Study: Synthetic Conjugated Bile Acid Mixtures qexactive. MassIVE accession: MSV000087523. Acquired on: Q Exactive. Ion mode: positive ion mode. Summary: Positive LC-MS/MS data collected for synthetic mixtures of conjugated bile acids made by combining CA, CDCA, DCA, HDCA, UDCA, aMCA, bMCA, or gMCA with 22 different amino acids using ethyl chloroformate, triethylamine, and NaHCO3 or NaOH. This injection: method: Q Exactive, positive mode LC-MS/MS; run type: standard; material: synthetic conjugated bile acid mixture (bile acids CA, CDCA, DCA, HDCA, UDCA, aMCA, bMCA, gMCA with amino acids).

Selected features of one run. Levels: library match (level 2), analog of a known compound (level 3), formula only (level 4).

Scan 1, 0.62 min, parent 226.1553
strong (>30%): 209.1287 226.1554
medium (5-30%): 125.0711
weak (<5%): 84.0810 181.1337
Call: Ion C11H20N3O2+, likely [M+H]+ of C11H19N3O2; structure open. Class: Carboxylic acids and derivatives.
Fragment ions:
  226.1554 C11H20N3O2+ precursor
  209.1287 C11H17N2O2+ (NH3 lost)
  181.1337 C10H17N2O+ (CH3NO lost)
  125.0711 C6H9N2O+ (C5H11NO lost)
  84.0810 C5H10N+ (C6H10N2O2 lost)
Candidates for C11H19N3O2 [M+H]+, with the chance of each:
  NCCCCC1NC(=O)C2CCCN2C1=O: 40%
  something else: 60%

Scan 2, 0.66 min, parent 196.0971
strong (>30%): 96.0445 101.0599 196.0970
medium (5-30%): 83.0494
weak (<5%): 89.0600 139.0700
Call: The ion is C10H14NO3+.
Fragment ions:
  196.0970 C10H14NO3+ precursor
  101.0599 C5H9O2+ (C5H5NO lost)
  96.0445 C5H6NO+ (C5H8O2 lost)
  83.0494 C5H7O+ (C5H7NO2 lost)
Candidates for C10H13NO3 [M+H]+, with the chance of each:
  5-(4-oxo-1-pyridinyl)pentanoic acid, O=C(O)CCCCn1ccc(=O)cc1: 14%
  O=C([O-])CCCC[n+]1cccc(O)c1 (in silico): 3%
  something else: 83%

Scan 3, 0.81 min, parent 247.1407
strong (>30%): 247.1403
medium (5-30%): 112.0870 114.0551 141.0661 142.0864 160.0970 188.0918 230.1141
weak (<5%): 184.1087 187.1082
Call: Ion C9H19N4O4+, likely [M+H]+ of C9H18N4O4; structure open. Class: Carboxylic acids and derivatives.
Fragment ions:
  247.1403 C9H19N4O4+ precursor
  230.1141 C9H16N3O4+ (NH3 lost)
  188.0918 C8H14NO4+ (CH5N3 lost)
  187.1082 C8H15N2O3+ (CH4N2O lost)
  184.1087 C8H14N3O2+ (CH5NO2 lost)
  160.0970 C7H14NO3+ (C2H5N3O lost)
  142.0864 C7H12NO2+ (C2H7N3O2 lost)
  141.0661 C6H9N2O2+ (C3H10N2O2 lost)
  114.0551 C5H8NO2+ (C4H11N3O2 lost)
  112.0870 C5H10N3+ (C4H9NO4 lost)
Candidates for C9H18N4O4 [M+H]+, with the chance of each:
  CCOC(=O)NC(CCCN=C(N)N)C(=O)O: 11%
  CC(O)C(=O)NC(CCCNC(=N)N)C(=O)O (in silico): 4%
  3-hydroxypropionyl arginine, N=C(NCCCC(N)C(=O)O)NC(=O)CCO: 4%
  something else: 81%

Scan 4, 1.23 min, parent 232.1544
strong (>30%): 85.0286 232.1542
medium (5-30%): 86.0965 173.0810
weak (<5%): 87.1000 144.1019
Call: Fragments are those of a acylcarnitine. Mass fits CAR 4:0, C11H21NO4, as [M+H]+.
Fragment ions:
  232.1542 C11H22NO4+ precursor
  173.0810 C8H13O4+ (C3H9N lost)
  86.0965 C5H12N+ (C6H10O4 lost)
  85.0286 C4H5O2+ (C7H17NO2 lost)

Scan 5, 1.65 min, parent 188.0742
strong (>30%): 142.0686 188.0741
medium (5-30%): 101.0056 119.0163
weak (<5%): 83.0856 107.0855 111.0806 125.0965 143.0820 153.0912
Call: The ion is C8H14NO2S+.
Fragment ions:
  188.0741 C8H14NO2S+ precursor
  142.0686 C7H12NS+ (CH2O2 lost)
  125.0965 C8H13O+ (HNOS lost)
  119.0163 C4H7O2S+ (C4H7N lost)
  111.0806 C7H11O+ (CH3NOS lost)
  101.0056 C4H5OS+ (C4H9NO lost)
Candidates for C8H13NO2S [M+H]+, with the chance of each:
  4-methyl-2-propan-2-yl-5H-1,3-thiazole-4-carboxylic acid, CC(C)C1=NC(C)(C(=O)O)CS1: 26%
  CCCC1=NC(C)(C(=O)O)CS1 (in silico): 6%
  something else: 68%

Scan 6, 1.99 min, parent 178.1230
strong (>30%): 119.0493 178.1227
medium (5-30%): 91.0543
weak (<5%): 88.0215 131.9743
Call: The ion is C11H16NO+.
Fragment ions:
  178.1227 C11H16NO+ precursor
  119.0493 C8H7O+ (C3H9N lost)
  91.0543 C7H7+ (C4H9NO lost)
Candidates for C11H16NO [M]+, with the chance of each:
  [(E)-2-(4-hydroxyphenyl)ethenyl]-trimethylazanium, C[N+](C)(C)C=Cc1ccc(O)cc1: 12%
  trimethyl(phenacyl)azanium, C[N+](C)(C)CC(=O)c1ccccc1: 10%
  trimethyl-(4-methylbenzoyl)azanium, Cc1ccc(C(=O)[N+](C)(C)C)cc1: 6%
  (2-formylphenyl)methyl-trimethylazanium, C[N+](C)(C)Cc1ccccc1C=O: 5%
  something else: 67%

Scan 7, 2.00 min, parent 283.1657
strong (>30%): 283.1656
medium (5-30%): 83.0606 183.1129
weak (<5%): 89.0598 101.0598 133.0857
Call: Formula C14H22N2O4 ([M+H]+), rings plus double bonds: 5. No structure assigned.
Fragment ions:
  283.1656 C14H23N2O4+ precursor
  183.1129 C9H15N2O2+ (C5H8O2 lost)
  101.0598 C5H9O2+ (C9H14N2O2 lost)
  83.0606 C4H7N2+

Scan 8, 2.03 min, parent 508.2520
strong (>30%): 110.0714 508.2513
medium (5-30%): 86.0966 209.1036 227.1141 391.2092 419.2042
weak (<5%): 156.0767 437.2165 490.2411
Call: Ion C22H34N7O7+, likely [M+H]+ of C22H33N7O7; structure open.
Fragment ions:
  508.2513 C22H34N7O7+ precursor
  490.2411 C22H32N7O6+ (H2O lost)
  419.2042 C19H27N6O5+ (C3H7NO2 lost)
  391.2092 C18H27N6O4+ (C4H7NO3 lost)
  227.1141 C9H15N4O3+
  209.1036 C9H13N4O2+
  110.0714 C5H8N3+
  86.0966 C5H12N+
Candidates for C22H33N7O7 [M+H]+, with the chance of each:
  CCC(C)C(NC(=O)CNC(=O)C1CCC(=O)N1)C(=O)NC(Cc1cnc[nH]1)C(=O)NC(C)C(=O)O (in silico): 21%
  something else: 79%

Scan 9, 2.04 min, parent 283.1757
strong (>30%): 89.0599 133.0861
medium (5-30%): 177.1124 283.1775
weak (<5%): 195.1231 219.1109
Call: [M+H]+ of Hexaethylene glycol (C12H26O7); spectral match. OCCOCCOCCOCCOCCOCCO. Compound class: Organooxygen compounds.
Fragment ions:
  283.1775 C12H27O7+ precursor
  195.1231 C8H19O5+ (*OCCOCCOCCOCCO)
  177.1124 C8H17O4+ (*CCOCCOCCOCCO)
  133.0861 C6H13O3+ (*CCOCCOCCO)
  89.0599 C4H9O2+ (*CCOCCO)

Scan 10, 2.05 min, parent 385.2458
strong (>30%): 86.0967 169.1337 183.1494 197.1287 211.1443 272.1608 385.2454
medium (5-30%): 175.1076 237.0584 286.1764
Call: Ion C18H33N4O5+, likely [M+H]+ of C18H32N4O5; structure open.
Fragment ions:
  385.2454 C18H33N4O5+ precursor
  286.1764 C13H24N3O4+ (C5H9NO lost)
  272.1608 C12H22N3O4+ (C6H11NO lost)
  211.1443 C11H19N2O2+ (C7H14N2O3 lost)
  197.1287 C10H17N2O2+ (C8H16N2O3 lost)
  183.1494 C10H19N2O+
  175.1076 C7H15N2O3+
  169.1337 C9H17N2O+
  86.0967 C5H12N+
Candidates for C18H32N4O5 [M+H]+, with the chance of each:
  CCC(C)C(N)C(=O)N1CCCC1C(=O)NC(C(=O)NCC(=O)O)C(C)C (in silico): 7%
  CC(C)CC(N)C(=O)N1CCCC1C(=O)NC(C(=O)NCC(=O)O)C(C)C (in silico): 4%
  something else: 89%

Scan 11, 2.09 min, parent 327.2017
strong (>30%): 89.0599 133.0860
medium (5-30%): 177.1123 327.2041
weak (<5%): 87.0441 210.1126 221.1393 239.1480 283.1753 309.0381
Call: The ion is C14H31O8+. Class: Organooxygen compounds.
Fragment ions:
  327.2041 C14H31O8+ precursor
  177.1123 C8H17O4+ (C6H14O4 lost)
  133.0860 C6H13O3+ (C8H18O5 lost)
  89.0599 C4H9O2+

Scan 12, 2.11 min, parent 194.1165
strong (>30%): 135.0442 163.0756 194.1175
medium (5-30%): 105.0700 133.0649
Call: The ion is C11H16NO2+.
Fragment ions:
  194.1175 C11H16NO2+ precursor
  163.0756 C10H11O2+ (CH5N lost)
  135.0442 C8H7O2+ (C3H9N lost)
  133.0649 C9H9O+ (C2H7NO lost)
  105.0700 C8H9+ (C3H7NO2 lost)

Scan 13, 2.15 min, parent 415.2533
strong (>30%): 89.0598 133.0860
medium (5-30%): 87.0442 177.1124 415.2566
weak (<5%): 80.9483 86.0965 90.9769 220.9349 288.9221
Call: Nonaethylene glycol, OCCOCCOCCOCCOCCOCCOCCOCCOCCO; C18H38O10, [M+H]+. No standard was run. Class: Organooxygen compounds.
Fragment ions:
  415.2566 C18H39O10+ precursor
  177.1124 C8H17O4+ (*CCOCCOCCOCCO)
  133.0860 C6H13O3+ (*CCOCCOCCO)
  89.0598 C4H9O2+ (*CCOCCO)
  87.0442 C4H7O2+
Candidates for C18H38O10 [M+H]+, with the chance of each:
  Nonaethylene glycol, OCCOCCOCCOCCOCCOCCOCCOCCOCCO: 91%
  something else: 9%

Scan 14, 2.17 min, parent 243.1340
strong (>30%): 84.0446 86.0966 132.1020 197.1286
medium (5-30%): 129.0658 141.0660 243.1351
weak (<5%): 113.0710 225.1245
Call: Ion C11H19N2O4+, likely [M+H]+ of C11H18N2O4; structure open.
Fragment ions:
  243.1351 C11H19N2O4+ precursor
  197.1286 C10H17N2O2+ (CH2O2 lost)
  141.0660 C6H9N2O2+ (C5H10O2 lost)
  132.1020 C6H14NO2+ (C5H5NO2 lost)
  129.0658 C5H9N2O2+ (C6H10O2 lost)
  86.0966 C5H12N+ (C6H7NO4 lost)
  84.0446 C4H6NO+ (C7H13NO3 lost)
Candidates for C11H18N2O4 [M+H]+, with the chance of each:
  3-(5-butan-2-yl-3,6-dioxopiperazin-2-yl)propanoic acid, CCC(C)C1NC(=O)C(CCC(=O)O)NC1=O: 7%
  PyroglutamylIsoleucine, CCC(C)C(NC(=O)C1CCC(=O)N1)C(=O)O: 6%
  Pyroglutamylleucine, CC(C)CC(NC(=O)C1CCC(=O)N1)C(=O)O: 5%
  something else: 82%

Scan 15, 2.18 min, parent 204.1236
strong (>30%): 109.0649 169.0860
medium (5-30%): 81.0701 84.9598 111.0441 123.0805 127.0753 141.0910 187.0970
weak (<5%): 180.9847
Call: Ion C9H18NO4+, likely [M+NH4]+ of C9H14O4; structure open. Class: Lactones.
Fragment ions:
  187.0970 C9H15O4+ (NH3 lost)
  169.0860 C9H13O3+ (H2O + NH3 lost)
  141.0910 C8H13O2+ (CH5NO2 lost)
  127.0753 C7H11O2+ (C2H7NO2 lost)
  123.0805 C8H11O+ (CH7NO3 lost)
  111.0441 C6H7O2+ (C3H11NO2 lost)
  109.0649 C7H9O+ (C2H9NO3 lost)
  81.0701 C6H9+ (C3H9NO4 lost)
Candidates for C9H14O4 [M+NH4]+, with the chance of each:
  3-(2,2-dimethyl-5-oxooxolan-3-yl)propanoic acid, CC1(C)OC(=O)CC1CCC(=O)O: 6%
  3-hydroxy-5,5-dimethyl-3-(2-oxopropyl)oxolan-2-one, CC(=O)CC1(O)CC(C)(C)OC1=O: 4%
  something else: 90%

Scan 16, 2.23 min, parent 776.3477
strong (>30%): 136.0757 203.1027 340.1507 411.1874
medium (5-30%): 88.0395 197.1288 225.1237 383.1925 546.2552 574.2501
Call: Ion C35H50N7O13+, likely [M+H]+ of C35H49N7O13; structure open. Class: Polypeptides.
Fragment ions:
  340.1507 C15H22N3O6+
  225.1237 C11H17N2O3+
  203.1027 C8H15N2O4+
  197.1288 C10H17N2O2+
  136.0757 C8H10NO+
  88.0395 C3H6NO2+
Candidates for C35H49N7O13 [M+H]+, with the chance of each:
  CC(C)CC(NC(=O)C1CCC(=O)N1)C(=O)NC(CC(=O)O)C(=O)NC(C)C(=O)NC(Cc1ccc(O)cc1)C(=O)N1CCCC1C(=O)NC(CO)C(=O)O (in silico): 10%
  something else: 90%

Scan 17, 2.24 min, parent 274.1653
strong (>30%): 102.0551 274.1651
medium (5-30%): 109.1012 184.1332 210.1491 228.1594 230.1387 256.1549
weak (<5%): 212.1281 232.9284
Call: Ion C13H24NO5+, likely [M+H]+ of C13H23NO5; structure open. Class: Carboxylic acids and derivatives.
Fragment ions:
  274.1651 C13H24NO5+ precursor
  256.1549 C13H22NO4+ (H2O lost)
  230.1387 C11H20NO4+ (C2H4O lost)
  228.1594 C12H22NO3+ (CH2O2 lost)
  212.1281 C11H18NO3+ (C2H6O2 lost)
  210.1491 C12H20NO2+ (CH2O2 + H2O lost)
  184.1332 C10H18NO2+ (C3H6O3 lost)
  109.1012 C8H13+ (C5H11NO5 lost)
  102.0551 C4H8NO2+ (C9H16O3 lost)

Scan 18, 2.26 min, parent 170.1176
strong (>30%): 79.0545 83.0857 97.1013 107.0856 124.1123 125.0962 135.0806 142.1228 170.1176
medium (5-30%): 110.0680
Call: The ion is C9H16NO2+.
Fragment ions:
  170.1176 C9H16NO2+ precursor
  142.1228 C8H16NO+ (CO lost)
  135.0806 C9H11O+ (H2O + NH3 lost)
  125.0962 C8H13O+ (CH3NO lost)
  124.1123 C8H14N+ (CH2O2 lost)
  107.0856 C8H11+ (CH5NO2 lost)
  97.1013 C7H13+ (C2H3NO2 lost)
  83.0857 C6H11+ (C3H5NO2 lost)
  79.0545 C6H7+ (C3H9NO2 lost)

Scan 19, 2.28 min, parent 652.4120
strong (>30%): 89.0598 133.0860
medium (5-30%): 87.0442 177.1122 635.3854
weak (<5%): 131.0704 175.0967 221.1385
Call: Formula C28H58O15, ion [M+NH4]+. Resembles HO-PEG14-OH (O(CCOCCOCCOCCO)CCOCCOCCOCCOCCOCCOCCOCCOCCOCCO) but not peak for peak; possibly an isomer.
Fragment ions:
  635.3854 C28H59O15+ (NH3 lost)
  221.1385 C10H21O5+
  177.1122 C8H17O4+
  175.0967 C8H15O4+
  133.0860 C6H13O3+
  131.0704 C6H11O3+
  89.0598 C4H9O2+
  87.0442 C4H7O2+

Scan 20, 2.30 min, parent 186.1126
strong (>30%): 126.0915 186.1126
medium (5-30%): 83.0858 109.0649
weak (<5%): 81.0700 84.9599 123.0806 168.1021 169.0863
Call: Ion C9H16NO3+, likely [M+H]+ of C9H15NO3; structure open.
Fragment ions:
  186.1126 C9H16NO3+ precursor
  126.0915 C7H12NO+ (C2H4O2 lost)
  109.0649 C7H9O+ (C2H7NO2 lost)
  83.0858 C6H11+ (C3H5NO3 lost)
